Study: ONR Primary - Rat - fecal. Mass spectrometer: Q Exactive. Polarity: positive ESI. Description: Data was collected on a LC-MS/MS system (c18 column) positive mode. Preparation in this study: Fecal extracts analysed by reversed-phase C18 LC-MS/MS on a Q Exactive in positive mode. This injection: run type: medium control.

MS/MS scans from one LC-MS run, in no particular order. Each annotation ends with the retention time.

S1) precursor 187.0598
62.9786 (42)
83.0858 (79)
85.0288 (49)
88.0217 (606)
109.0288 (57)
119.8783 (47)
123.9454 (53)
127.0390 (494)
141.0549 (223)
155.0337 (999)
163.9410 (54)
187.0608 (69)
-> Ion C8H11O5+, likely [M+H]+ of C8H10O5; structure open. Retention time: 1.7 min.
Peak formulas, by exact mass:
- m/z 187.0608 precursor
- m/z 155.0337 C7H7O4+ (loss of CH4O)
- m/z 141.0549 C7H9O3+ (loss of CH2O2)
- m/z 127.0390 C6H7O3+ (loss of C2H4O2)
- m/z 109.0288 C6H5O2+ (loss of C2H6O3)
- m/z 85.0288 C4H5O2+
Ranked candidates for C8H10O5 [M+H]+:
- 0.07 dimethyl (2Z,4E)-2-hydroxyhexa-2,4-dienedioate, COC(=O)C=CC=C(O)C(=O)OC
- 0.03 4R-Talactone B, COC(=O)CC1=C(O)C(=O)OC1C
- 0.90 none of these

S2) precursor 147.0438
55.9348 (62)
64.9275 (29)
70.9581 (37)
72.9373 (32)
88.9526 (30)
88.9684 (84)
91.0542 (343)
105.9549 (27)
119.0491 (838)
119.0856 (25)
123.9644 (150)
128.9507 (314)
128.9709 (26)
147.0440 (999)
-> Ion formula C9H7O2+; adduct and structure open. Retention time: 2.0 min.
Peak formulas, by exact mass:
- m/z 147.0440 precursor
- m/z 119.0491 C8H7O+ (loss of CO)
- m/z 91.0542 C7H7+ (loss of C2O2)

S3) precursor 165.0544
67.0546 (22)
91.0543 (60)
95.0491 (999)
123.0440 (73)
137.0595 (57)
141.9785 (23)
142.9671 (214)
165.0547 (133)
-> Ion formula C9H9O3+; adduct and structure open. Retention time: 1.0 min.
Peak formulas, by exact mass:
- m/z 165.0547 precursor
- m/z 137.0595 C8H9O2+ (loss of CO)
- m/z 123.0440 C7H7O2+ (loss of C2H2O)
- m/z 95.0491 C6H7O+ (loss of C3H2O2)
- m/z 91.0543 C7H7+ (loss of C2H2O3)

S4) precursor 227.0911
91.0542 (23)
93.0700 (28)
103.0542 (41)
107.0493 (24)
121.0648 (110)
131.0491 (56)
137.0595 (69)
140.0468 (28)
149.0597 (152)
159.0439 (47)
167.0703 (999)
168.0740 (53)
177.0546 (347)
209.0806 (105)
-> Ion C11H15O5+, likely [M+H]+ of C11H14O5; structure open. Retention time: 0.4 min.
Peak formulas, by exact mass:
- m/z 209.0806 C11H13O4+ (loss of H2O)
- m/z 177.0546 C10H9O3+ (loss of CH6O2)
- m/z 167.0703 C9H11O3+ (loss of C2H4O2)
- m/z 159.0439 C10H7O2+ (loss of CH8O3)
- m/z 149.0597 C9H9O2+ (loss of C2H6O3)
- m/z 137.0595 C8H9O2+ (loss of C3H6O3)
- m/z 131.0491 C9H7O+ (loss of C2H8O4)
- m/z 121.0648 C8H9O+
- m/z 103.0542 C8H7+

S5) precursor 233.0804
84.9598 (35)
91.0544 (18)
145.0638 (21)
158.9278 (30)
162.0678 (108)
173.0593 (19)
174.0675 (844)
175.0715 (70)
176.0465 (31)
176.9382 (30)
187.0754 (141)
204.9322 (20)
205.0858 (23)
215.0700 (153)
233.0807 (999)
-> Ion formula C13H13O4+; adduct and structure open. Class: Naphthalenes. Retention time: 1.5 min.
Peak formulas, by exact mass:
- m/z 233.0807 precursor
- m/z 215.0700 C13H11O3+ (loss of H2O)
- m/z 187.0754 C12H11O2+ (loss of CH2O2)
- m/z 174.0675 C11H10O2+•
- m/z 162.0678 C10H10O2+•

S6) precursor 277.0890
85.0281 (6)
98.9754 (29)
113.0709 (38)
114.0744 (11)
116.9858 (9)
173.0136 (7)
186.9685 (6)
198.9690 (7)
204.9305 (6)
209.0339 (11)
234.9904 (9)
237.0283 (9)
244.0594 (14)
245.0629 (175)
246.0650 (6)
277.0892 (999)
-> Ion C9H18NaO8+, likely [M+Na]+ of C9H18O8; structure open. Another ion of the same compound would help confirm this. Retention time: 0.3 min.
Peak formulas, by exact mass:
- m/z 277.0892 precursor
- m/z 245.0629 C8H14NaO7+ (loss of CH4O)

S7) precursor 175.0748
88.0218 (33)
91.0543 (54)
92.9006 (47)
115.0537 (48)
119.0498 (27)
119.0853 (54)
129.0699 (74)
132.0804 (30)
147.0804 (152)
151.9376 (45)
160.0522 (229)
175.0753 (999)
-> Ion formula C11H11O2+; adduct and structure open. Retention time: 2.1 min.
Peak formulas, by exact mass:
- m/z 175.0753 precursor
- m/z 160.0522 C10H8O2+•
- m/z 147.0804 C10H11O+ (loss of CO)
- m/z 129.0699 C10H9+ (loss of CH2O2)
- m/z 119.0853 C9H11+ (loss of C2O2)
- m/z 119.0498 C8H7O+ (loss of C3H4O)
- m/z 115.0537 C9H7+ (loss of C2H4O2)
- m/z 91.0543 C7H7+ (loss of C4H4O2)

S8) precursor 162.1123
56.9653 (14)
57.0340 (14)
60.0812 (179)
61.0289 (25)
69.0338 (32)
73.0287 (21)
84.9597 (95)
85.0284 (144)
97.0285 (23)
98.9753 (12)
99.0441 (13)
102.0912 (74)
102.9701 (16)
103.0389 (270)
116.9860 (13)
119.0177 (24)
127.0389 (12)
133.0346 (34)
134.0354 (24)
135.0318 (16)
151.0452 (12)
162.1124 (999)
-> Ion formula C7H16NO3+; adduct and structure open. Retention time: 0.3 min.
Peak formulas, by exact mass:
- m/z 162.1124 precursor
- m/z 103.0389 C4H7O3+ (loss of C3H9N)
- m/z 102.0912 C5H12NO+ (loss of C2H4O2)
- m/z 99.0441 C5H7O2+ (loss of C2H9NO)
- m/z 85.0284 C4H5O2+ (loss of C3H11NO)
- m/z 73.0287 C3H5O2+ (loss of C4H11NO)
- m/z 69.0338 C4H5O+ (loss of C3H11NO2)
- m/z 61.0289 C2H5O2+
- m/z 60.0812 C3H10N+
- m/z 57.0340 C3H5O+

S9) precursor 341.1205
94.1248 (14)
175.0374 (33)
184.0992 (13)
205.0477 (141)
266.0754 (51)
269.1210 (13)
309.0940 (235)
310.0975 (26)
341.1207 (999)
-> Ion C14H22NaO8+, likely [M+Na]+ of C14H22O8; structure open. Retention time: 0.5 min.
Peak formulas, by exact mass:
- m/z 341.1207 precursor
- m/z 309.0940 C13H18NaO7+ (loss of CH4O)
- m/z 266.0754 C11H15NaO6+•
- m/z 205.0477 C9H10NaO4+
- m/z 175.0374 C8H8NaO3+

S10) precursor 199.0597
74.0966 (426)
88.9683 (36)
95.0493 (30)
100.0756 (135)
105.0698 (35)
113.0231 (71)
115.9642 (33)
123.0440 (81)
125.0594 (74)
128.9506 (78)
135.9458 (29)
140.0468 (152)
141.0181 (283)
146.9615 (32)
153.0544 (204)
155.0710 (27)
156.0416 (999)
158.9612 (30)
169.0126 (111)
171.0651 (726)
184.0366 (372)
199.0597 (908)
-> Ion C9H11O5+, likely [M+H]+ of C9H10O5; structure open. Retention time: 2.2 min.
Peak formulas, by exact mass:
- m/z 199.0597 precursor
- m/z 184.0366 C8H8O5+•
- m/z 171.0651 C8H11O4+ (loss of CO)
- m/z 169.0126 C7H5O5+ (loss of C2H6)
- m/z 156.0416 C7H8O4+•
- m/z 153.0544 C8H9O3+ (loss of CH2O2)
- m/z 141.0181 C6H5O4+ (loss of C3H6O)
- m/z 140.0468 C7H8O3+•
- m/z 125.0594 C7H9O2+ (loss of C2H2O3)
- m/z 123.0440 C7H7O2+ (loss of C2H4O3)
- m/z 113.0231 C5H5O3+ (loss of C4H6O2)
Ranked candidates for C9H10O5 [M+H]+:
- 0.11 3,4,5-trimethoxycyclohexa-3,5-diene-1,2-dione, COC1=CC(=O)C(=O)C(OC)=C1OC
- 0.10 COC1=C(C)C(=O)C(O)=C(OC)C1=O
- 0.05 COC1=C(OC)C(=O)C(O)=C(C)C1=O
- 0.74 none of these

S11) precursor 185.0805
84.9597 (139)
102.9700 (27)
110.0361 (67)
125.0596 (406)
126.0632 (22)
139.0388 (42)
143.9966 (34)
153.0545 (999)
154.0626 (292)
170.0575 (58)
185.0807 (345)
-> [M+H]+ of 3,4,5-Trimethoxyphenol (C9H12O4); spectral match. COc1cc(O)cc(OC)c1OC. Compound class: Phenols. Retention time: 2.0 min.
Peak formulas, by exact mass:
- m/z 185.0807 precursor
- m/z 154.0626 C8H10O3+•
- m/z 153.0545 C8H9O3+ (loss of CH4O)
- m/z 139.0388 C7H7O3+ (loss of C2H6O)
- m/z 125.0596 C7H9O2+ (loss of C2H4O2)

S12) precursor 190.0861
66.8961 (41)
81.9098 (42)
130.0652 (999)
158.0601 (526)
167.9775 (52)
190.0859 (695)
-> Ion C11H12NO2+, likely [M+H]+ of C11H11NO2; structure open. Retention time: 0.7 min.
Peak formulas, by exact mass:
- m/z 190.0859 precursor
- m/z 158.0601 C10H8NO+ (loss of CH4O)
- m/z 130.0652 C9H8N+ (loss of C2H4O2)
Ranked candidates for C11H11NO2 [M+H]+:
- 0.12 5-(methoxymethyl)quinolin-8-ol, COCc1ccc(O)c2ncccc12
- 0.88 none of these

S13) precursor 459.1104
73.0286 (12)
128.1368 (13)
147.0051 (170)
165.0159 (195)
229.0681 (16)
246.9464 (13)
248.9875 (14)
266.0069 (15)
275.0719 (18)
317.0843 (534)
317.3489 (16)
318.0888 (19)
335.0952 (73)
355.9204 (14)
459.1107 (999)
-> Ion C17H24NaO13+, likely [M+Na]+ of C17H24O13; structure open. Retention time: 0.4 min.
Peak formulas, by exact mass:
- m/z 459.1107 precursor
- m/z 335.0952 C11H20NaO10+
- m/z 317.0843 C11H18NaO9+
- m/z 165.0159 C6H6NaO4+
- m/z 147.0051 C6H4NaO3+

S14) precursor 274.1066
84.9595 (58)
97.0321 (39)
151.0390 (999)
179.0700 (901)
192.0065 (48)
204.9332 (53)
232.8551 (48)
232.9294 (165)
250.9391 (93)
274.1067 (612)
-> Ion formula C15H16NO4+; adduct and structure open. Another ion of the same compound would help confirm this. Retention time: 1.5 min.
Peak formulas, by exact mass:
- m/z 274.1067 precursor
- m/z 179.0700 C10H11O3+ (loss of C5H5NO)
- m/z 151.0390 C8H7O3+

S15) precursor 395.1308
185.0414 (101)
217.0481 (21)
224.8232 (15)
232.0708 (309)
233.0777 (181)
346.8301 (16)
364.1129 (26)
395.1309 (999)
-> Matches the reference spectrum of Syringin. Formula C17H24O9, ion [M+Na]+, structure O(C)c1cc(C=CCO)cc(OC)c1OC1OC(CO)C(O)C(O)C1O. Regioisomers cannot be ruled out by MS2. (Organic oxygen compounds / Organooxygen compounds). Retention time: 2.0 min.
Peak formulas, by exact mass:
- m/z 395.1309 precursor
- m/z 233.0777 C11H14NaO4+
- m/z 232.0708 C11H13NaO4+•
- m/z 185.0414 C6H10NaO5+

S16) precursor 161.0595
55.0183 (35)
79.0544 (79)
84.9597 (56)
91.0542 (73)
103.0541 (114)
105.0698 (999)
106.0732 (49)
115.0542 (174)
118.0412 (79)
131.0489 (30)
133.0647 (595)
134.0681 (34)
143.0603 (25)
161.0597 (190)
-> Ion formula C10H9O2+; adduct and structure open. Retention time: 2.1 min.
Peak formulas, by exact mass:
- m/z 161.0597 precursor
- m/z 133.0647 C9H9O+ (loss of CO)
- m/z 115.0542 C9H7+ (loss of CH2O2)
- m/z 105.0698 C8H9+ (loss of C2O2)
- m/z 103.0541 C8H7+ (loss of C2H2O2)
- m/z 91.0542 C7H7+ (loss of C3H2O2)
- m/z 79.0544 C6H7+ (loss of C4H2O2)

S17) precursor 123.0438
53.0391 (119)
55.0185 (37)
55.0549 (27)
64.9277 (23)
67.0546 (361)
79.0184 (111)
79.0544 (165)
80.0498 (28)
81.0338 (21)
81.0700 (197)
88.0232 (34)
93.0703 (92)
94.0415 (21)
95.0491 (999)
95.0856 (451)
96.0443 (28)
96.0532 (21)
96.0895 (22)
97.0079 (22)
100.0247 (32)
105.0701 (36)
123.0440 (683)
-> Ion formula C7H7O2+; adduct and structure open. Retention time: 2.0 min.
Peak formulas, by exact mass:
- m/z 123.0440 precursor
- m/z 95.0491 C6H7O+ (loss of CO)
- m/z 79.0544 C6H7+ (loss of CO2)
- m/z 79.0184 C5H3O+ (loss of C2H4O)
- m/z 67.0546 C5H7+ (loss of C2O2)
- m/z 53.0391 C4H5+ (loss of C3H2O2)

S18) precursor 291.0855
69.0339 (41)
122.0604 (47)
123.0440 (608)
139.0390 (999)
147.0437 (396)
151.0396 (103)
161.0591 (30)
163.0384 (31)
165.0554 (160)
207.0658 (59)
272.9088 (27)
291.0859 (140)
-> Level 2: epicatechin | C15H14O6 | [M+H]+ | Oc1cc(O)c2c(c1)OC(c1ccc(O)c(O)c1)C(O)C2 Alternative with the same formula: 3`,4,4`,5,7-Pentahydroxyflavan (Oc1cc(O)c2c(c1)OC(c1ccc(O)c(O)c1)CC2O). (Phenylpropanoids and polyketides / Flavonoids). Retention time: 2.1 min.
Peak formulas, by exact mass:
- m/z 291.0859 precursor
- m/z 207.0658 C11H11O4+ (loss of C4H4O2)
- m/z 165.0554 C9H9O3+
- m/z 163.0384 C9H7O3+
- m/z 161.0591 C10H9O2+
- m/z 151.0396 C8H7O3+
- m/z 147.0437 C9H7O2+
- m/z 139.0390 C7H7O3+
- m/z 123.0440 C7H7O2+

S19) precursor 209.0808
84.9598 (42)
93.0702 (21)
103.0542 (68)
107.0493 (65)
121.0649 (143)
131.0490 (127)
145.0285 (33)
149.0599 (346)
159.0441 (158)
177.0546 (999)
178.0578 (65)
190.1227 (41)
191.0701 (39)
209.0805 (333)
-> Ion formula C11H13O4+; adduct and structure open. Retention time: 0.4 min.
Peak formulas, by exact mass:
- m/z 209.0805 precursor
- m/z 177.0546 C10H9O3+ (loss of CH4O)
- m/z 159.0441 C10H7O2+ (loss of CH6O2)
- m/z 149.0599 C9H9O2+ (loss of C2H4O2)
- m/z 131.0490 C9H7O+ (loss of C2H6O3)
- m/z 121.0649 C8H9O+ (loss of C3H4O3)
- m/z 107.0493 C7H7O+
- m/z 103.0542 C8H7+

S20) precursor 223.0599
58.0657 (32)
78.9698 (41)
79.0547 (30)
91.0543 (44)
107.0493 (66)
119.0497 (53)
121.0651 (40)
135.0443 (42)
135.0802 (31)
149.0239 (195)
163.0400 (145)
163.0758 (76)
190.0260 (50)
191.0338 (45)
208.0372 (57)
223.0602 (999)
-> Ion C11H11O5+, likely [M+H]+ of C11H10O5; structure open. Class: Coumarins and derivatives. Retention time: 2.3 min.
Peak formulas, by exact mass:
- m/z 223.0602 precursor
- m/z 208.0372 C10H8O5+•
- m/z 191.0338 C10H7O4+ (loss of CH4O)
- m/z 190.0260 C10H6O4+•
- m/z 149.0239 C8H5O3+ (loss of C3H6O2)
- m/z 135.0802 C9H11O+ (loss of C2O4)
- m/z 135.0443 C8H7O2+ (loss of C3H4O3)
- m/z 121.0651 C8H9O+
- m/z 119.0497 C8H7O+
- m/z 107.0493 C7H7O+
- m/z 91.0543 C7H7+
- m/z 79.0547 C6H7+
Ranked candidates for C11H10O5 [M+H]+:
- 0.31 Isofraxidin, COc1cc2ccc(=O)oc2c(OC)c1O
- 0.04 Fraxidin, COc1cc2ccc(=O)oc2c(O)c1OC
- 0.04 methyl 3-methoxy-1-oxo-3H-2-benzofuran-5-carboxylate, COC(=O)c1ccc2c(c1)C(OC)OC2=O
- 0.61 none of these

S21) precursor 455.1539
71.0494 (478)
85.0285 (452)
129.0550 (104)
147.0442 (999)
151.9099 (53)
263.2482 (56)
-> Ion formula C21H27O11+; adduct and structure open. Retention time: 2.0 min.
Peak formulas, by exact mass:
- m/z 147.0442 C9H7O2+
- m/z 129.0550 C6H9O3+
- m/z 85.0285 C4H5O2+
- m/z 71.0494 C4H7O+
Ranked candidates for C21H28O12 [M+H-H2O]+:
- 0.13 CC1OC(OCC2OC(OC(=O)C=Cc3ccc(O)cc3)C(O)C(O)C2O)C(O)C(O)C1O
- 0.87 none of these
